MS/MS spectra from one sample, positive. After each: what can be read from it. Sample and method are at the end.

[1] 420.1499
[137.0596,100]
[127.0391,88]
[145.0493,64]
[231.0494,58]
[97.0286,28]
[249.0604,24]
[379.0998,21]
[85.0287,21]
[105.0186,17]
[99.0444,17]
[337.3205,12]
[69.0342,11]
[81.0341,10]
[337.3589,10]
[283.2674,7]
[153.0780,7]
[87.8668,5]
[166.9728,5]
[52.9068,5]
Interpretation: Ion C17H26NO11+, likely [M+NH4]+ of C17H22O11; structure open. Elutes at 208 s.
Fragment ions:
- 69.0342: C4H5O+
- 81.0341: C5H5O+
- 85.0287: C4H5O2+
- 97.0286: C5H5O2+
- 99.0444: C5H7O2+
- 105.0186: C3H5O4+
- 137.0596: C8H9O2+
- 145.0493: C6H9O4+
- 231.0494: C9H11O7+
- 249.0604: C9H13O8+
Structure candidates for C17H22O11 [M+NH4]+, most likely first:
- O=C(O)CC(=O)OCC1OC(OCCc2ccc(O)c(O)c2)C(O)C(O)C1O (in silico): 13%
- not listed: 87%

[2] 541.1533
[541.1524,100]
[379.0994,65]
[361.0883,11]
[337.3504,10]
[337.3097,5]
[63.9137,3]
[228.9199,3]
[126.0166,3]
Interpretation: Composition C22H30NaO14+; not identified further. Elutes at 209 s.
Fragment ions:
- 361.0883: C16H18NaO8+
- 379.0994: C16H20NaO9+
- 541.1524: precursor
Structure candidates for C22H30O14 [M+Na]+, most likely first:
- Arillatose B, COc1cc(C=CC(=O)OCC2OC(OC3(CO)OC(CO)C(O)C3O)C(O)C(O)C2O)ccc1O: 12%
- Sibiricose A5, COc1cc(C=CC(=O)OC2C(O)C(CO)OC2(CO)OC2OC(CO)C(O)C(O)C2O)ccc1O: 10%
- not listed: 78%

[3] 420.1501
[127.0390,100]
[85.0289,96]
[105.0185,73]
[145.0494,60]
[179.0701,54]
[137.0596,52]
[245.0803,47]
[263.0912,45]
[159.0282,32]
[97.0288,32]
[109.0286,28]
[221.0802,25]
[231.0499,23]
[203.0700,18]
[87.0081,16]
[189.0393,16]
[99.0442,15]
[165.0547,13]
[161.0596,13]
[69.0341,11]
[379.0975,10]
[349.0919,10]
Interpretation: Ion C17H26NO11+, likely [M+NH4]+ of C17H22O11; structure open. Elutes at 217 s.
Fragment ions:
- 69.0341: C4H5O+
- 85.0289: C4H5O2+
- 87.0081: C3H3O3+
- 97.0288: C5H5O2+
- 99.0442: C5H7O2+
- 105.0185: C3H5O4+
- 109.0286: C6H5O2+
- 137.0596: C8H9O2+
- 145.0494: C6H9O4+
- 159.0282: C6H7O5+
- 161.0596: C10H9O2+
- 165.0547: C9H9O3+
- 179.0701: C10H11O3+
- 189.0393: C7H9O6+
- 203.0700: C12H11O3+
- 221.0802: C12H13O4+
- 231.0499: C9H11O7+
- 245.0803: C14H13O4+
- 263.0912: C14H15O5+
- 349.0919: C17H17O8+
Structure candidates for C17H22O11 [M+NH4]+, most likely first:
- O=C(O)CC(=O)OCC1OC(OCCc2ccc(O)c(O)c2)C(O)C(O)C1O (in silico): 13%
- not listed: 87%

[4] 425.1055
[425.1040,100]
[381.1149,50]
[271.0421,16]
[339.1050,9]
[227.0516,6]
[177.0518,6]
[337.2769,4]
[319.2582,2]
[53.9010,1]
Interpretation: Ion C17H22NaO11+, likely [M+Na]+ of C17H22O11; structure open. Elutes at 218 s.
Fragment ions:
- 177.0518: C8H10NaO3+
- 271.0421: C9H12NaO8+
- 339.1050: C14H20NaO8+
- 381.1149: C16H22NaO9+
- 425.1040: precursor
Structure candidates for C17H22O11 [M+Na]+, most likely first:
- O=C(O)CC(=O)OCC1OC(Oc2ccc(CCO)cc2O)C(O)C(O)C1O (in silico): 11%
- O=C(O)CC(=O)OCC1OC(Oc2cc(CCO)ccc2O)C(O)C(O)C1O (in silico): 3%
- not listed: 86%

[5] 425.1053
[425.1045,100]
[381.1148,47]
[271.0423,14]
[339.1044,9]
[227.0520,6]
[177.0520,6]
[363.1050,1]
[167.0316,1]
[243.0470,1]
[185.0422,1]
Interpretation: Ion C17H22NaO11+, likely [M+Na]+ of C17H22O11; structure open. Elutes at 219 s.
Fragment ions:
- 177.0520: C8H10NaO3+
- 227.0520: C8H12NaO6+
- 271.0423: C9H12NaO8+
- 339.1044: C14H20NaO8+
- 381.1148: C16H22NaO9+
- 425.1045: precursor
Structure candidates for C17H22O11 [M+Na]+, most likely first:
- O=C(O)CC(=O)OCC1OC(Oc2ccc(CCO)cc2O)C(O)C(O)C1O (in silico): 11%
- O=C(O)CC(=O)OCC1OC(Oc2cc(CCO)ccc2O)C(O)C(O)C1O (in silico): 3%
- not listed: 86%

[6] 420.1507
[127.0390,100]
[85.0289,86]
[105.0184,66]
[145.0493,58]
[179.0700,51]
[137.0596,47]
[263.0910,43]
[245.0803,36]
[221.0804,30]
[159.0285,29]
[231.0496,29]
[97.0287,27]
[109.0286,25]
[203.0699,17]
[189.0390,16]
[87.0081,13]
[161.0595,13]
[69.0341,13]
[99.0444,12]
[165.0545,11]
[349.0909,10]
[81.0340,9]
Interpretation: Ion C17H26NO11+, likely [M+NH4]+ of C17H22O11; structure open. Elutes at 219 s.
Fragment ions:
- 69.0341: C4H5O+
- 81.0340: C5H5O+
- 85.0289: C4H5O2+
- 87.0081: C3H3O3+
- 97.0287: C5H5O2+
- 99.0444: C5H7O2+
- 105.0184: C3H5O4+
- 109.0286: C6H5O2+
- 137.0596: C8H9O2+
- 145.0493: C6H9O4+
- 159.0285: C6H7O5+
- 161.0595: C10H9O2+
- 165.0545: C9H9O3+
- 179.0700: C10H11O3+
- 189.0390: C7H9O6+
- 203.0699: C12H11O3+
- 221.0804: C12H13O4+
- 231.0496: C9H11O7+
- 245.0803: C14H13O4+
- 263.0910: C14H15O5+
- 349.0909: C17H17O8+
Structure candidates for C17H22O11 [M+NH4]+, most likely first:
- O=C(O)CC(=O)OCC1OC(OCCc2ccc(O)c(O)c2)C(O)C(O)C1O (in silico): 13%
- not listed: 87%

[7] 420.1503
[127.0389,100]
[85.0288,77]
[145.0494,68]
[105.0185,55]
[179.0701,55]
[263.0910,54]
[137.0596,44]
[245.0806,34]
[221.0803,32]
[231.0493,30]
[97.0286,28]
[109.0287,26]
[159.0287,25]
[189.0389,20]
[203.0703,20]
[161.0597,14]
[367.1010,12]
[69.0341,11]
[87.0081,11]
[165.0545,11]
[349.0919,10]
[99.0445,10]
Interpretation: Ion C17H26NO11+, likely [M+NH4]+ of C17H22O11; structure open. Elutes at 220 s.
Fragment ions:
- 69.0341: C4H5O+
- 85.0288: C4H5O2+
- 87.0081: C3H3O3+
- 97.0286: C5H5O2+
- 99.0445: C5H7O2+
- 105.0185: C3H5O4+
- 109.0287: C6H5O2+
- 137.0596: C8H9O2+
- 145.0494: C6H9O4+
- 159.0287: C6H7O5+
- 161.0597: C10H9O2+
- 165.0545: C9H9O3+
- 179.0701: C10H11O3+
- 189.0389: C7H9O6+
- 203.0703: C12H11O3+
- 221.0803: C12H13O4+
- 231.0493: C9H11O7+
- 245.0806: C14H13O4+
- 263.0910: C14H15O5+
- 349.0919: C17H17O8+
- 367.1010: C17H19O9+
Structure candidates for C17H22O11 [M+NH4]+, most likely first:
- O=C(O)CC(=O)OCC1OC(OCCc2ccc(O)c(O)c2)C(O)C(O)C1O (in silico): 13%
- not listed: 87%

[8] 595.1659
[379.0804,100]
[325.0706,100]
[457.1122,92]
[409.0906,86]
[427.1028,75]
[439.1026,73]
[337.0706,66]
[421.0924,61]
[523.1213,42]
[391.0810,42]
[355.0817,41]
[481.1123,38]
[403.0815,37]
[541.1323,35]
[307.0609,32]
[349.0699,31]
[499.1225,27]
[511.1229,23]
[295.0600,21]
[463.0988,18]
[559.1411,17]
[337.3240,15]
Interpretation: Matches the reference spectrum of Vicenin 2. Formula C27H30O15, ion [M+H]+, structure O=c1cc(-c2ccc(O)cc2)oc2c(C3OC(CO)C(O)C(O)C3O)c(O)c(C3OC(CO)C(O)C(O)C3O)c(O)c12. Belongs to Phenylpropanoids and polyketides > Flavonoids. Elutes at 226 s.
Fragment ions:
- 295.0600: C17H11O5+
- 307.0609: C18H11O5+
- 325.0706: C18H13O6+
- 337.0706: C19H13O6+
- 355.0817: C19H15O7+
- 427.1028: C22H19O9+
- 457.1122: C23H21O10+
- 481.1123: C25H21O10+
- 499.1225: C25H23O11+
- 511.1229: C26H23O11+
- 523.1213: C27H23O11+
- 541.1323: C27H25O12+

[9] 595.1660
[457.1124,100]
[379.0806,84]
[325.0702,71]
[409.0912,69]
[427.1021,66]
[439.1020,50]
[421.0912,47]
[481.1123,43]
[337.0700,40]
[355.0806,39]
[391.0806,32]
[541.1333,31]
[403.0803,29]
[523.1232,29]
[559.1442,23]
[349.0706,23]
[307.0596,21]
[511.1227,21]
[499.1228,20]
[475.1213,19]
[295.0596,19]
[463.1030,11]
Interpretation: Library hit: Vicenin 2; C27H30O15; [M+H]+; o1c(-c2ccc(O)cc2)cc(=O)c2c(O)c(C3OC(CO)C(O)C(O)C3O)c(O)c(C3OC(CO)C(O)C(O)C3O)c12. Belongs to Flavonoids. Elutes at 226 s.
Fragment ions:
- 295.0596: C17H11O5+
- 307.0596: C18H11O5+
- 325.0702: C18H13O6+
- 337.0700: C19H13O6+
- 355.0806: C19H15O7+
- 427.1021: C22H19O9+
- 457.1124: C23H21O10+
- 463.1030: C25H19O9+
- 481.1123: C25H21O10+
- 499.1228: C25H23O11+
- 511.1227: C26H23O11+
- 523.1232: C27H23O11+
- 541.1333: C27H25O12+
- 559.1442: C27H27O13+

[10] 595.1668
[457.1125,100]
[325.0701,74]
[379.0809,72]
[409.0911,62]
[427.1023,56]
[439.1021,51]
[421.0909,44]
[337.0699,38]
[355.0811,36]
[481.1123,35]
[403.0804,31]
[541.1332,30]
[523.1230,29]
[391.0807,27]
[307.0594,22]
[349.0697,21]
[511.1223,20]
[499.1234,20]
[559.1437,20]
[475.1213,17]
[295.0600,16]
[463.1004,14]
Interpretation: C27H30O15, seen as [M+H]+. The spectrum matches Vicenin 2, O=c1cc(-c2ccc(O)cc2)oc2c(C3OC(CO)C(O)C(O)C3O)c(O)c(C3OC(CO)C(O)C(O)C3O)c(O)c12 (MSI level 2). Elutes at 227 s.
Fragment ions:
- 295.0600: C17H11O5+
- 307.0594: C18H11O5+
- 325.0701: C18H13O6+
- 337.0699: C19H13O6+
- 355.0811: C19H15O7+
- 427.1023: C22H19O9+
- 457.1125: C23H21O10+
- 463.1004: C25H19O9+
- 481.1123: C25H21O10+
- 499.1234: C25H23O11+
- 511.1223: C26H23O11+
- 523.1230: C27H23O11+
- 541.1332: C27H25O12+
- 559.1437: C27H27O13+

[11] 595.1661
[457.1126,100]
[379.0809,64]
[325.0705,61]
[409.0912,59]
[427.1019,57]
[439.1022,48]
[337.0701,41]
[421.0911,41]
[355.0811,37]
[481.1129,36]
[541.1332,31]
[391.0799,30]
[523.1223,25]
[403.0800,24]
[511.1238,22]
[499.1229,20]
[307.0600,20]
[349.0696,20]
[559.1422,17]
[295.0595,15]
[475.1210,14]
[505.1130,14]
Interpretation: Putatively Vicenin 2 (C27H30O15, [M+H]+): O=c1cc(-c2ccc(O)cc2)oc2c(C3OC(CO)C(O)C(O)C3O)c(O)c(C3OC(CO)C(O)C(O)C3O)c(O)c12. Elutes at 227 s.
Fragment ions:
- 295.0595: C17H11O5+
- 307.0600: C18H11O5+
- 325.0705: C18H13O6+
- 337.0701: C19H13O6+
- 355.0811: C19H15O7+
- 427.1019: C22H19O9+
- 457.1126: C23H21O10+
- 481.1129: C25H21O10+
- 499.1229: C25H23O11+
- 505.1130: C27H21O10+
- 511.1238: C26H23O11+
- 523.1223: C27H23O11+
- 541.1332: C27H25O12+
- 559.1422: C27H27O13+

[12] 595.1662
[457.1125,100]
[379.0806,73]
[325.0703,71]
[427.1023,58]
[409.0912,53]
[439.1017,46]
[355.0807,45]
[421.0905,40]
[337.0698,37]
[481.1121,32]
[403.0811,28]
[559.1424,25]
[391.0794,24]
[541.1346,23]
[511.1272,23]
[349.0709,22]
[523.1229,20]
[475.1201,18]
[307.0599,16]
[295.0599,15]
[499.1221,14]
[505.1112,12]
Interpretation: C27H30O15, seen as [M+H]+. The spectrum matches Vicenin 2, O=c1cc(-c2ccc(O)cc2)oc2c(C3OC(CO)C(O)C(O)C3O)c(O)c(C3OC(CO)C(O)C(O)C3O)c(O)c12 (MSI level 2). The isomer 5,7-dihydroxy-3-(4-hydroxyphenyl)-6,8-bis[3,4,5-trihydroxy-6-(hydroxymethyl)oxan-2-yl]chromen-4-one (O=c1c(-c2ccc(O)cc2)coc2c(C3OC(CO)C(O)C(O)C3O)c(O)c(C3OC(CO)C(O)C(O)C3O)c(O)c12) fits about as well. Compound class: Phenylpropanoids and polyketides > Flavonoids. Elutes at 228 s.
Fragment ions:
- 295.0599: C17H11O5+
- 307.0599: C18H11O5+
- 325.0703: C18H13O6+
- 337.0698: C19H13O6+
- 355.0807: C19H15O7+
- 427.1023: C22H19O9+
- 457.1125: C23H21O10+
- 481.1121: C25H21O10+
- 499.1221: C25H23O11+
- 505.1112: C27H21O10+
- 523.1229: C27H23O11+
- 541.1346: C27H25O12+
- 559.1424: C27H27O13+

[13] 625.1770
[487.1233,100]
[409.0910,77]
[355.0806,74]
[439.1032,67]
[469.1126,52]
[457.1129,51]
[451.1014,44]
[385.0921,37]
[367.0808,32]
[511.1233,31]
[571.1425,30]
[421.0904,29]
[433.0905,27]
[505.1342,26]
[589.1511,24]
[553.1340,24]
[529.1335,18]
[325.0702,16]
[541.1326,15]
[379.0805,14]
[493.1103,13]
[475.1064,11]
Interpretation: Composition C28H33O16+; not identified further. Elutes at 231 s.
Fragment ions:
- 325.0702: C18H13O6+
- 355.0806: C19H15O7+
- 367.0808: C20H15O7+
- 385.0921: C20H17O8+
- 457.1129: C23H21O10+
- 475.1064: C19H23O14+
- 487.1233: C24H23O11+
- 505.1342: C24H25O12+
- 511.1233: C26H23O11+
- 529.1335: C26H25O12+
- 541.1326: C27H25O12+
- 553.1340: C28H25O12+
- 571.1425: C28H27O13+

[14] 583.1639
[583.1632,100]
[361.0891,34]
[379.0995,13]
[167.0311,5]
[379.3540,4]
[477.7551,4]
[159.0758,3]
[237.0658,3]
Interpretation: Composition C24H32NaO15+; not identified further. Class: Cinnamic acids and derivatives. Elutes at 233 s.
Fragment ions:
- 167.0311: C6H8NaO4+
- 361.0891: C16H18NaO8+
- 379.0995: C16H20NaO9+
- 583.1632: precursor
Structure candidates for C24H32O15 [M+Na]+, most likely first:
- COc1cc(C=CC(=O)OC2C(O)C(CO)OC2(CO)OC2OC(COC(C)=O)C(O)C(O)C2O)ccc1O: 8%
- COc1cc(C=CC(=O)OCC2OC(CO)(OC3OC(COC(C)=O)C(O)C(O)C3O)C(O)C2O)ccc1O: 5%
- COc1cc(C=CC(=O)OC2C(O)C(CO)OC2(COC(C)=O)OC2OC(CO)C(O)C(O)C2O)ccc1O: 4%
- not listed: 83%

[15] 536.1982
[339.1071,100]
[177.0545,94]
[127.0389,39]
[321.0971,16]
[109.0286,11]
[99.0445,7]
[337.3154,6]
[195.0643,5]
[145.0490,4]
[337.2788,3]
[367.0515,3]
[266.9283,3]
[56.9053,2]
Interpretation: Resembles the [M+NH4]+ spectrum of Fructofuranosyl 6-O-(4-hydroxybenzoyl)-alpha-D-glucopyranoside (O=C(OCC1OC(OC2(CO)OC(CO)C(O)C2O)C(O)C(O)C1O)c1ccc(O)cc1, m/z 480.1712); the precursor differs by +C3H4O. That gives C22H30O14 ([M+NH4]+). The link is tentative. Elutes at 237 s.
Fragment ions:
- 99.0445: C5H7O2+
- 109.0286: C6H5O2+
- 145.0490: C6H9O4+
- 177.0545: C10H9O3+
- 339.1071: C16H19O8+

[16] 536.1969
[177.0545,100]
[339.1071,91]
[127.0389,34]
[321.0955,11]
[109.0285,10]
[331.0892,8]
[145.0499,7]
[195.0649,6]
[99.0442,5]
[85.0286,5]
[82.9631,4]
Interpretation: Level 3: related to the [M+NH4]+ ion of Fructofuranosyl 6-O-(4-hydroxybenzoyl)-alpha-D-glucopyranoside, O=C(OCC1OC(OC2(CO)OC(CO)C(O)C2O)C(O)C(O)C1O)c1ccc(O)cc1, with +C3H4O (+56.0262 Da). Likely C22H30O14, observed as [M+NH4]+. Treat the relationship as a lead only. Elutes at 237 s.
Fragment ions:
- 85.0286: C4H5O2+
- 99.0442: C5H7O2+
- 109.0285: C6H5O2+
- 145.0499: C6H9O4+
- 177.0545: C10H9O3+
- 195.0649: C10H11O4+
- 339.1071: C16H19O8+

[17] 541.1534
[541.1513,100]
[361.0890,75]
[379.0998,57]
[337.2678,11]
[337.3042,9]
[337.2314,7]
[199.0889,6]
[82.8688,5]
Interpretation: Composition C22H30NaO14+; not identified further. Elutes at 244 s.
Fragment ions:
- 361.0890: C16H18NaO8+
- 379.0998: C16H20NaO9+
- 541.1513: precursor
Structure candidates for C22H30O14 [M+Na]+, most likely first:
- Arillatose B, COc1cc(C=CC(=O)OCC2OC(OC3(CO)OC(CO)C(O)C3O)C(O)C(O)C2O)ccc1O: 12%
- Sibiricose A5, COc1cc(C=CC(=O)OC2C(O)C(CO)OC2(CO)OC2OC(CO)C(O)C(O)C2O)ccc1O: 10%
- not listed: 78%

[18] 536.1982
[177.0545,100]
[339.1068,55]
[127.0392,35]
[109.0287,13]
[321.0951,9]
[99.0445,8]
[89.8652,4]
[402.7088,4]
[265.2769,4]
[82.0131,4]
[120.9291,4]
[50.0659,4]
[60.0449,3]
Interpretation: Ion C22H34NO14+, likely [M+NH4]+ of C22H30O14; structure open. Elutes at 244 s.
Fragment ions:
- 99.0445: C5H7O2+
- 109.0287: C6H5O2+
- 177.0545: C10H9O3+
- 339.1068: C16H19O8+
Structure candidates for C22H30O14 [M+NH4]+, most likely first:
- COc1cc(C=CC(=O)OCC2OC(CO)(OC3OC(CO)C(O)C(O)C3O)C(O)C2O)ccc1O: 43%
- Arillatose B, COc1cc(C=CC(=O)OCC2OC(OC3(CO)OC(CO)C(O)C3O)C(O)C(O)C2O)ccc1O: 12%
- Sibiricose A5, COc1cc(C=CC(=O)OC2C(O)C(CO)OC2(CO)OC2OC(CO)C(O)C(O)C2O)ccc1O: 11%
- COc1cc(C=CC(=O)OCC2OC(OC(C(O)CO)C(O)C(O)C=O)C(O)C(O)C2O)ccc1O: 5%
- not listed: 29%

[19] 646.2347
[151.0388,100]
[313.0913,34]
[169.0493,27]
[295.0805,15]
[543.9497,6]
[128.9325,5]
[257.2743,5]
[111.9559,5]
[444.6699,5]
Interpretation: Ion C28H40NO16+, likely [M+NH4]+ of C28H36O16; structure open. Class: Tannins. Elutes at 245 s.
Fragment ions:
- 151.0388: C8H7O3+
- 169.0493: C8H9O4+
- 295.0805: C14H15O7+
- 313.0913: C14H17O8+

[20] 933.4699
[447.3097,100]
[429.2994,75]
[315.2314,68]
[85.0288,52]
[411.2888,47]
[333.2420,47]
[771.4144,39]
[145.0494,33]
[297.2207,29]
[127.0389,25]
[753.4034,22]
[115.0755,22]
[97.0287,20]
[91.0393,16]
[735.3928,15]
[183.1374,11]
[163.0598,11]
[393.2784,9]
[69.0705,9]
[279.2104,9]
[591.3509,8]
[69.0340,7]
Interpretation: Ion C45H73O20+, likely [M+H]+ of C45H72O20; structure open. Elutes at 251 s.
Fragment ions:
- 69.0340: C4H5O+
- 69.0705: C5H9+
- 85.0288: C4H5O2+
- 91.0393: C3H7O3+
- 97.0287: C5H5O2+
- 115.0755: C6H11O2+
- 145.0494: C6H9O4+
- 163.0598: C6H11O5+
- 183.1374: C11H19O2+
- 279.2104: C21H27+
- 297.2207: C21H29O+
- 315.2314: C21H31O2+
- 333.2420: C21H33O3+
- 393.2784: C27H37O2+
- 411.2888: C27H39O3+
- 429.2994: C27H41O4+
- 447.3097: C27H43O5+
- 591.3509: C33H51O9+
- 735.3928: C39H59O13+
- 753.4034: C39H61O14+
- 771.4144: C39H63O15+

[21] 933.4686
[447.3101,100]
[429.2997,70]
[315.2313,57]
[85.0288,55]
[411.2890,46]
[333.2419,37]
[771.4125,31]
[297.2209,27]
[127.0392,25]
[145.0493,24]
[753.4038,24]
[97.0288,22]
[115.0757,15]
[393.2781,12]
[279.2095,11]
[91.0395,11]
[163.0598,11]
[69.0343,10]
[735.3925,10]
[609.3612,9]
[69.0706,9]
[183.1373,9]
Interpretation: Ion C45H73O20+, likely [M+H]+ of C45H72O20; structure open. Class: Steroids and steroid derivatives. Elutes at 252 s.
Fragment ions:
- 69.0343: C4H5O+
- 69.0706: C5H9+
- 85.0288: C4H5O2+
- 91.0395: C3H7O3+
- 97.0288: C5H5O2+
- 115.0757: C6H11O2+
- 145.0493: C6H9O4+
- 163.0598: C6H11O5+
- 183.1373: C11H19O2+
- 297.2209: C21H29O+
- 315.2313: C21H31O2+
- 333.2419: C21H33O3+
- 393.2781: C27H37O2+
- 411.2890: C27H39O3+
- 429.2997: C27H41O4+
- 447.3101: C27H43O5+
- 609.3612: C33H53O10+
- 735.3925: C39H59O13+
- 753.4038: C39H61O14+

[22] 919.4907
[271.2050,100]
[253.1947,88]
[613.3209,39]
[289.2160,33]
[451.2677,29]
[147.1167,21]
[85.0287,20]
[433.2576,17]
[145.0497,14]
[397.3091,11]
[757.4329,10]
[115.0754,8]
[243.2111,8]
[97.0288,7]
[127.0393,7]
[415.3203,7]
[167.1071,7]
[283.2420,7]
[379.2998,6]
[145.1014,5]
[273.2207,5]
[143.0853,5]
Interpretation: Composition C45H75O19+; not identified further. Elutes at 253 s.
Fragment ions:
- 85.0287: C4H5O2+
- 97.0288: C5H5O2+
- 115.0754: C6H11O2+
- 143.0853: C11H11+
- 145.0497: C6H9O4+
- 145.1014: C11H13+
- 147.1167: C11H15+
- 167.1071: C10H15O2+
- 243.2111: C18H27+
- 253.1947: C19H25+
- 271.2050: C19H27O+
- 273.2207: C19H29O+
- 283.2420: C21H31+
- 289.2160: C19H29O2+
- 379.2998: C27H39O+
- 397.3091: C27H41O2+
- 415.3203: C27H43O3+
- 433.2576: C25H37O6+
- 451.2677: C25H39O7+
- 613.3209: C31H49O12+
Structure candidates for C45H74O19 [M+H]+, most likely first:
- CC(CCC1(O)OC2CC3C4CC=C5CC(OC6OC(CO)C(OC7OC(CO)C(O)C(O)C7O)C(O)C6O)CCC5(C)C4CCC3(C)C2C1C)COC1OC(CO)C(O)C(O)C1O: 4%
- Melongoside O, CC(CCC1(O)OC2CC3C4CC=C5CC(OC6OC(CO)C(O)C(OC7OC(CO)C(O)C(O)C7O)C6O)CCC5(C)C4CCC3(C)C2C1C)COC1OC(CO)C(O)C(O)C1O: 4%
- CC(CCC1(O)OC2CC3C4CC=C5CC(OC6OC(CO)C(O)C(O)C6OC6OC(CO)C(O)C(O)C6O)CCC5(C)C4CCC3(C)C2C1C)COC1OC(CO)C(O)C(O)C1O: 3%
- not listed: 89%

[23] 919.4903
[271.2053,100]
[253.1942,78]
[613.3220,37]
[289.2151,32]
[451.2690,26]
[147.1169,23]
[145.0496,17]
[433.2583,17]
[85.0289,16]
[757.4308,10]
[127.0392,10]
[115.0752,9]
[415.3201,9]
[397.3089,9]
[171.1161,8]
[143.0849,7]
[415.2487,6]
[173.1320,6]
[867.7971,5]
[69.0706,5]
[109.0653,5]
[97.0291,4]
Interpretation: Composition C45H75O19+; not identified further. Class: Steroids and steroid derivatives. Elutes at 253 s.
Fragment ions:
- 69.0706: C5H9+
- 85.0289: C4H5O2+
- 97.0291: C5H5O2+
- 109.0653: C7H9O+
- 115.0752: C6H11O2+
- 143.0849: C11H11+
- 145.0496: C6H9O4+
- 147.1169: C11H15+
- 171.1161: C13H15+
- 173.1320: C13H17+
- 253.1942: C19H25+
- 271.2053: C19H27O+
- 289.2151: C19H29O2+
- 397.3089: C27H41O2+
- 415.2487: C25H35O5+
- 415.3201: C27H43O3+
- 433.2583: C25H37O6+
- 451.2690: C25H39O7+
- 613.3220: C31H49O12+
Structure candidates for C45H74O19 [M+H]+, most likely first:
- CC(CCC1(O)OC2CC3C4CC=C5CC(OC6OC(CO)C(OC7OC(CO)C(O)C(O)C7O)C(O)C6O)CCC5(C)C4CCC3(C)C2C1C)COC1OC(CO)C(O)C(O)C1O: 4%
- Melongoside O, CC(CCC1(O)OC2CC3C4CC=C5CC(OC6OC(CO)C(O)C(OC7OC(CO)C(O)C(O)C7O)C6O)CCC5(C)C4CCC3(C)C2C1C)COC1OC(CO)C(O)C(O)C1O: 4%
- CC(CCC1(O)OC2CC3C4CC=C5CC(OC6OC(CO)C(O)C(O)C6OC6OC(CO)C(O)C(O)C6O)CCC5(C)C4CCC3(C)C2C1C)COC1OC(CO)C(O)C(O)C1O: 3%
- not listed: 89%

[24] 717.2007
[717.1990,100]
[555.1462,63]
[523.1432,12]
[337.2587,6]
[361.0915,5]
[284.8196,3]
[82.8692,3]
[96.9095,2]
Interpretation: Composition C32H38NaO17+; not identified further. Elutes at 256 s.
Fragment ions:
- 555.1462: C26H28NaO12+
- 717.1990: precursor

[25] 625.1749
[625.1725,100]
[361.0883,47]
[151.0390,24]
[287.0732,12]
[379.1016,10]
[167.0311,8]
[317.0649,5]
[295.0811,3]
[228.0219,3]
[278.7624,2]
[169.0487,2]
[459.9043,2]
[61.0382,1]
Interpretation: Ion C26H34NaO16+, likely [M+Na]+ of C26H34O16; structure open. Class: Cinnamic acids and derivatives. Elutes at 260 s.
Fragment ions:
- 151.0390: C8H7O3+
- 167.0311: C6H8NaO4+
- 287.0732: C10H16NaO8+
- 295.0811: C14H15O7+
- 361.0883: C16H18NaO8+
- 625.1725: precursor
Structure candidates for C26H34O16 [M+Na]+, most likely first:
- COc1cc(C=CC(=O)OC2C(O)C(CO)OC2(CO)OC2OC(COC(C)=O)C(OC(C)=O)C(O)C2O)ccc1O (in silico): 6%
- COc1cc(C=CC(=O)OC2C(O)C(CO)OC2(CO)OC2OC(COC(C)=O)C(O)C(OC(C)=O)C2O)ccc1O (in silico): 5%
- COc1cc(C=CC(=O)OC2C(O)C(CO)OC2(CO)OC2OC(COC(C)=O)C(O)C(O)C2OC(C)=O)ccc1O (in silico): 5%
- not listed: 84%

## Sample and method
Sample origin: Hechtia texensis
Instrument: Orbitrap Fusion
Study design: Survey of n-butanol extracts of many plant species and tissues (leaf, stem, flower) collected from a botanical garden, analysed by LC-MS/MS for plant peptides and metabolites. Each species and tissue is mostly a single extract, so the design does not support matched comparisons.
Setting: botanical garden, adult live plants
Material: flower
Dataset: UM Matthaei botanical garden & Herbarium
Keywords: Plant peptides
MassIVE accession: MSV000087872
